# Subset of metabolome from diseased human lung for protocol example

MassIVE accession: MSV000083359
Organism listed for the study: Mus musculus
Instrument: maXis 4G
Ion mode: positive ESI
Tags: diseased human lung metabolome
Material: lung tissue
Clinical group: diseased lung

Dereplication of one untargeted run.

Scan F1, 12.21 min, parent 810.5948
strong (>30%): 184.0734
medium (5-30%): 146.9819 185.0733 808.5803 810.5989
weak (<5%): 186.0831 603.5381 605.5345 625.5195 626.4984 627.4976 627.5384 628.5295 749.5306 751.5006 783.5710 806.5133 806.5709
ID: C46H85NO8P+; most likely C46H84NO8P as [M+H]+. No structure assigned. Likely class: Glycerophospholipids. (p = 0.90)

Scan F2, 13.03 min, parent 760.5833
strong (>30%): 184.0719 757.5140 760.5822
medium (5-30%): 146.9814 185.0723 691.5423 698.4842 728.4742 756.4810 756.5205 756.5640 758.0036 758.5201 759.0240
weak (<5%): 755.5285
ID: Lipid PC 34:1 (C42H82NO8P, [M+H]+); chains and positions are not fixed. (p = 0.92)

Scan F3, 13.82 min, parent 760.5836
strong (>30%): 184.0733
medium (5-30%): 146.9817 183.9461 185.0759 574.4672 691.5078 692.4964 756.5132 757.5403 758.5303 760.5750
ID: C42H83NO8P+; most likely C42H82NO8P as [M+H]+. No structure assigned. Likely class: Glycerophospholipids. (p = 0.93)

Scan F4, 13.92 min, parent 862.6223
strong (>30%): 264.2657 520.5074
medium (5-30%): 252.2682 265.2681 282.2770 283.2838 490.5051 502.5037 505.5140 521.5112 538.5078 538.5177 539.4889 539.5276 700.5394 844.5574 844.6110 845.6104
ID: Tentative: Hex2Cer 18:1;O2/16:0 (C46H87NO13, [M+H]+). (dihexosylceramide)

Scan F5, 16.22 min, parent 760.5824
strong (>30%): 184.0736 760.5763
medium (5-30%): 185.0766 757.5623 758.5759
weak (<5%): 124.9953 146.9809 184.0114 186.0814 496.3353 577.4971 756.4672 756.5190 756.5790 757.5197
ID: C42H83NO8P+; most likely C42H82NO8P as [M+H]+. No structure assigned. Likely class: Glycerophospholipids. (p = 0.94)

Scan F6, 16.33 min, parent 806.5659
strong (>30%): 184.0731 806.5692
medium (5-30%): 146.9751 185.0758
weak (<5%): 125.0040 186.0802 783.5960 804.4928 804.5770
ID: [M+H]+ of PC 38:6, C46H80NO8P (rule-based lipid annotation).

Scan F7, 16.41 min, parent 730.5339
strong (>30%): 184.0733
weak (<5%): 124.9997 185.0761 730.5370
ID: PC 32:2, C40H76NO8P, [M+H]+; phosphatidylcholine by its class-specific fragments.

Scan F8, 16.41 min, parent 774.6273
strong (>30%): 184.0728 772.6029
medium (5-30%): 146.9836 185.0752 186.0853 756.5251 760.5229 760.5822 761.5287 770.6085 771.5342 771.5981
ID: C44H89NO7P+; most likely C44H88NO7P as [M+H]+. No structure assigned. Likely class: Glycerophospholipids. (p = 0.91)

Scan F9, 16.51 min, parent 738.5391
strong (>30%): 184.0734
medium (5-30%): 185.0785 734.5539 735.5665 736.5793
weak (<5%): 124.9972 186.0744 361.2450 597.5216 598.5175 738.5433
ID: Lipid: PC O-34:5 (C42H76NO7P, [M+H]+).

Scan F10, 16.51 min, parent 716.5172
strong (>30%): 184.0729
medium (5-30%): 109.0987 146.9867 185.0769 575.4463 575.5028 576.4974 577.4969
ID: Assigned ions: 576.4974 C36H66NO4+, 575.5028 C37H67O4+. Ion formula C39H75NO8P+; adduct and structure open. Likely class: Glycerophospholipids. (p = 1.00)

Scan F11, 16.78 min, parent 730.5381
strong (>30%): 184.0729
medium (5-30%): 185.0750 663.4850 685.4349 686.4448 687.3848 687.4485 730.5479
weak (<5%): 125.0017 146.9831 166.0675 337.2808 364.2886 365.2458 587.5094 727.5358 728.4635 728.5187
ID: C40H77NO8P+; most likely C40H76NO8P as [M+H]+. No structure assigned. Likely class: Glycerophospholipids. (p = 0.92)

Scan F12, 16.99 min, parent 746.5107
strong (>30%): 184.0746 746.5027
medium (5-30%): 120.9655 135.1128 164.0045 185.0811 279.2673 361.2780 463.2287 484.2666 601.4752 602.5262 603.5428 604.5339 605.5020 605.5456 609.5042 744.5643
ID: Fragments: 605.5020 C38H70O3P+, 602.5262 C42H68NO+, 279.2673 C19H35O+. Tentative composition C43H73NO7P+. Likely class: Glycerophospholipids. (p = 0.61)

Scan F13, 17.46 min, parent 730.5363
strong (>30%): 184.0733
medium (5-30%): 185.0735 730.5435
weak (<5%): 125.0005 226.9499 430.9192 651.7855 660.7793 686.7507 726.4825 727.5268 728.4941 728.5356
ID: Fragments are those of a phosphatidylcholine. Mass fits PC 32:2, C40H76NO8P, as [M+H]+.

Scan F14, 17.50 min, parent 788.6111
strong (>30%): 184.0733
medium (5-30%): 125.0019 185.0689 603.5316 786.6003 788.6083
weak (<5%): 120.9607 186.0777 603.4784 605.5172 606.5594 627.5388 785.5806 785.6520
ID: phosphatidylcholine; PC 36:1; C44H86NO8P; [M+H]+.
